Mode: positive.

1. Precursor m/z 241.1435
125.0595|6 C7H9O2+,131.0854|6 C10H11+,135.1162|12 C10H15+,139.1116|15 C9H15O+,145.1006|15 C11H13+,163.1111|38 C11H15O+,167.1061|13 C10H15O2+,181.1221|9 C11H17O2+,191.1061|40 C12H15O2+,195.1168|8,199.1107|8,205.1227|6,209.1165|100 C12H17O3+,213.0875|7,213.1268|12,223.1151|9,223.1491|6,227.1273|20 C12H19O4+
Which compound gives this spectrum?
Ion C13H21O4+, likely [M+H]+ of C13H20O4; structure open. Elutes at 458 s.

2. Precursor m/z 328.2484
95.0851|3,98.0960|2,99.0800|3,123.0801|4 C8H11O+,135.1165|5 C10H15+,140.1067|28 C8H14NO+,141.0906|6,153.1271|3,158.1172|100 C8H16NO2+,159.1206|7,176.1277|79 C8H18NO3+,177.1312|5,310.2370|13 C18H32NO3+,328.2476|19 C18H34NO4+ precursor
What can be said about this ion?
C18H33NO4, [M+H]+, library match (level 2). SMILES CC(C)CC1NC(=O)CCCCCCCC(C)OC(=O)CC1O. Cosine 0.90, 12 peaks. Elutes at 470 s.

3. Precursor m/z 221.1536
121.1005|12 C9H13+,123.0799|7 C8H11O+,147.1162|50 C11H15+,161.0953|3 C11H13O+,161.1319|3 C12H17+,163.1111|47 C11H15O+,165.0546|3,165.0903|37 C10H13O2+,171.1156|2,179.1056|3 C11H15O2+,187.0540|3,189.1266|64 C13H17O+,197.0379|3,201.0329|3,203.1059|3,211.0533|5,215.0483|8,221.1530|100 C14H21O2+ precursor
Which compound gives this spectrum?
Composition C14H21O2+; not identified further. Elutes at 472 s.

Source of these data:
Source given for the study: environmental samples
Instrument: LTQ Orbitrap Elite
Study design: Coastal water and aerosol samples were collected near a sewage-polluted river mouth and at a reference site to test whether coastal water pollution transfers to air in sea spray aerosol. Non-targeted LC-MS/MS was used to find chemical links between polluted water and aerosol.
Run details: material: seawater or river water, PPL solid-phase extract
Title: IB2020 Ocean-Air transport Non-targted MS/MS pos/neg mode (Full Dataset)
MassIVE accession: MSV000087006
